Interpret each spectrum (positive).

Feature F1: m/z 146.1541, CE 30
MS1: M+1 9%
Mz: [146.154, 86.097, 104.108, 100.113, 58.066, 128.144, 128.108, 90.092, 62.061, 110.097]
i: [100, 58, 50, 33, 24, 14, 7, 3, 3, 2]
Likely formula C8H19NO ([M+H]+, ion C8H20NO+). Retention time: 0.0 min.
Assigned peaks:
  58.066 = C3H8N+ loss of C5H12O
  62.061 = C2H8NO+ loss of C6H12
  86.097 = C5H12N+ loss of C3H8O
  90.092 = C4H12NO+ loss of C4H8
  100.113 = C6H14N+ loss of C2H6O
  104.108 = C5H14NO+ loss of C3H6
  128.144 = C8H18N+ loss of H2O
  146.154 = C8H20NO+ precursor
Possible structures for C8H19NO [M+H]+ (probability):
  N-ethyl-N-propylpropan-1-amine oxide, CCC[N+]([O-])(CC)CCC: 0.31
  CCCC[N+](C)([O-])CCC (in silico): 0.06
  none of these: 0.63

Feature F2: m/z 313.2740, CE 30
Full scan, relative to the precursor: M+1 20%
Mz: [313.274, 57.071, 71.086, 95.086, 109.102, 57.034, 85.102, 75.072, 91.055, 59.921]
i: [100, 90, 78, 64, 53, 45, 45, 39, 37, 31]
Composition C19H37O3+; not identified further. Likely class: Glycerolipids. Retention time: 0.0 min.
Assigned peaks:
  57.034 = C3H5O+
  57.071 = C4H9+
  71.086 = C5H11+
  85.102 = C6H13+
  91.055 = C7H7+
  95.086 = C7H11+
  109.102 = C8H13+
  313.274 = C19H37O3+ precursor

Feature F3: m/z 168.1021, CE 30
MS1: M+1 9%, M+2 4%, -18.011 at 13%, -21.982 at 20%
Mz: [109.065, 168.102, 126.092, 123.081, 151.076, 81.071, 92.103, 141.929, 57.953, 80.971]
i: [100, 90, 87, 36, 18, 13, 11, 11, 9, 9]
Likely formula C9H13NO2 ([M+H]+, ion C9H14NO2+). Retention time: 0.0 min.
Assigned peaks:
  81.071 = C6H9+ loss of C3H5NO2
  109.065 = C7H9O+ loss of C2H5NO
  123.081 = C8H11O+ loss of CH3NO
  126.092 = C7H12NO+ loss of C2H2O
  151.076 = C9H11O2+ loss of NH3
  168.102 = C9H14NO2+ precursor
Possible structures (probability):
  Azaspirodecanedione, O=C1CC2(CCCC2)CC(=O)N1 as [M+H]+: 0.48
  p-Tolyl acetate, CC(=O)Oc1ccc(C)cc1 as [M+NH4]+: 0.12
  o-Tolyl acetate, CC(=O)Oc1ccccc1C as [M+NH4]+: 0.04
  none of these: 0.36

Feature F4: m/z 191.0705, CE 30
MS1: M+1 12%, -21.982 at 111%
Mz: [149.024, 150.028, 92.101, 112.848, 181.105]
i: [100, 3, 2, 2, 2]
Composition C11H11O3+; not identified further. Retention time: 0.0 min.
Assigned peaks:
  149.024 = C8H5O3+ loss of C3H6
Possible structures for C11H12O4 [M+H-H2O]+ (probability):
  2-propoxycarbonylbenzoic acid, CCCOC(=O)c1ccccc1C(=O)O: 0.19
  none of these: 0.81

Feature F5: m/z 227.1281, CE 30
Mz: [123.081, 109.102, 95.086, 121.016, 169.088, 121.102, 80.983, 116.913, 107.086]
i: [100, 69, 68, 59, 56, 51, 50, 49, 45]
Composition C12H19O4+; not identified further. Retention time: 0.1 min.
Assigned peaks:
  95.086 = C7H11+
  107.086 = C8H11+
  109.102 = C8H13+
  121.102 = C9H13+
  123.081 = C8H11O+
  169.088 = C9H13O3+ loss of C3H6O
Possible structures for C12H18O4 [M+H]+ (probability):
  petchioic A, CCC1=CC(CC(=O)OC)(C(=O)O)CCC1: 0.12
  CC(=O)OC(CC1C(C=O)C1(C)C)C(C)=O: 0.04
  none of these: 0.84

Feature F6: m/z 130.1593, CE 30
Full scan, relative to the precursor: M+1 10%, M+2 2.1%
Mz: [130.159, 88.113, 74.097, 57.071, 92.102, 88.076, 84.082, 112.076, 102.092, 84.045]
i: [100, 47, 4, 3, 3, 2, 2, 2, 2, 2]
Composition C8H20N+; not identified further. Likely class: Organonitrogen compounds. Retention time: 0.1 min.
Assigned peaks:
  57.071 = C4H9+ loss of C4H11N
  74.097 = C4H12N+ loss of C4H8
  88.113 = C5H14N+ loss of C3H6
  130.159 = C8H20N+ precursor

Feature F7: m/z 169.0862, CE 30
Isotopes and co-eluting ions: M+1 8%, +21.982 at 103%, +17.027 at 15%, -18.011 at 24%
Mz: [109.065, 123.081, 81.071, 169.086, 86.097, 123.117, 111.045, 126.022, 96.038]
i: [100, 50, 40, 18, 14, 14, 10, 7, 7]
Level 4: C9H13O3+. Co-elutes with F5, which gives this ion as a fragment: possibly formed in the source. Retention time: 0.1 min.
Assigned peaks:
  81.071 = C6H9+ loss of C3H4O3
  109.065 = C7H9O+ loss of C2H4O2
  111.045 = C6H7O2+ loss of C3H6O
  123.081 = C8H11O+ loss of CH2O2
  169.086 = C9H13O3+ precursor

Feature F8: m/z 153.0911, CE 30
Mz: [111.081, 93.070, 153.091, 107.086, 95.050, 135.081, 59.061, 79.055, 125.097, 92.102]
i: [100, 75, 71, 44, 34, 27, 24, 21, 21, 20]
Composition C9H13O2+; not identified further. Retention time: 0.1 min.
Assigned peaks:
  79.055 = C6H7+ loss of C3H6O2
  93.070 = C7H9+ loss of C2H4O2
  95.050 = C6H7O+ loss of C3H6O
  107.086 = C8H11+ loss of CH2O2
  111.081 = C7H11O+ loss of C2H2O
  125.097 = C8H13O+ loss of CO
  135.081 = C9H11O+ loss of H2O
  153.091 = C9H13O2+ precursor

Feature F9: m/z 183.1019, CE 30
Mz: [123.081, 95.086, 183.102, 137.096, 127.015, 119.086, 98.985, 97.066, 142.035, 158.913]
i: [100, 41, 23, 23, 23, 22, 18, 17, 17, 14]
Composition C10H15O3+; not identified further. Retention time: 0.1 min.
Assigned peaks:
  95.086 = C7H11+ loss of C3H4O3
  97.066 = C6H9O+ loss of C4H6O2
  119.086 = C9H11+ loss of CH2O2 + H2O
  123.081 = C8H11O+ loss of C2H4O2
  137.096 = C9H13O+ loss of CH2O2
  183.102 = C10H15O3+ precursor

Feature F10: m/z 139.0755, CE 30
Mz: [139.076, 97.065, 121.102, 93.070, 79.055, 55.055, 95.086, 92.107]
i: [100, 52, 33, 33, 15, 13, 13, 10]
Composition C8H11O2+; not identified further. Retention time: 0.1 min.
Assigned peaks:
  55.055 = C4H7+ loss of C4H4O2
  79.055 = C6H7+ loss of C2H4O2
  93.070 = C7H9+ loss of CH2O2
  95.086 = C7H11+ loss of CO2
  97.065 = C6H9O+ loss of C2H2O
  139.076 = C8H11O2+ precursor
Possible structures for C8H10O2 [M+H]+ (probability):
  2-Acetyl-3,5-dimethylfuran, CC(=O)c1oc(C)cc1C: 0.05
  3-Acetyl-2,5-dimethylfuran, CC(=O)c1cc(C)oc1C: 0.05
  1-(4,5-dimethylfuran-2-yl)ethanone, CC(=O)c1cc(C)c(C)o1: 0.04
  [(E)-hex-2-en-4-ynyl] acetate, CC#CC=CCOC(C)=O: 0.03
  none of these: 0.83

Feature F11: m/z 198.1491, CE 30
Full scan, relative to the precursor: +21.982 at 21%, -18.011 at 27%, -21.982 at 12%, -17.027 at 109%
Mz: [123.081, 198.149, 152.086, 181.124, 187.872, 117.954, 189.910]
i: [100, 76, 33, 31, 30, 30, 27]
Composition C11H20NO2+; not identified further. Retention time: 0.1 min.
Assigned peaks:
  123.081 = C8H11O+ loss of C3H9NO
  181.124 = C11H17O2+ loss of NH3
  198.149 = C11H20NO2+ precursor

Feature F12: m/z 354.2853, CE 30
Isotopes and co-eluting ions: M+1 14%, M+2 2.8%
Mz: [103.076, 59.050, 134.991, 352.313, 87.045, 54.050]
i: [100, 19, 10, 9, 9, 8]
Likely formula C17H36O6 ([M+NH4]+, ion C17H40NO6+). Likely class: Organooxygen compounds. Retention time: 0.2 min.
Assigned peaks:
  59.050 = C3H7O+
  87.045 = C4H7O2+
  103.076 = C5H11O2+
Possible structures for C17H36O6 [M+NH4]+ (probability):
  CCCCOCCOCCOCOCCOCCOCCCC: 0.32
  none of these: 0.68

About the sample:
Organism: Homo sapiens
Instrument: Thermo Q Exactive Orbitrap
Sample metadata: material: melanoma cells; strain: A375; method: positive ion mode, C18 reversed phase; extract: methanol; chromatography: Reversed phase; Phenomenex Kinetex C18 (30 x 2.1mm,1.7 um)
Study: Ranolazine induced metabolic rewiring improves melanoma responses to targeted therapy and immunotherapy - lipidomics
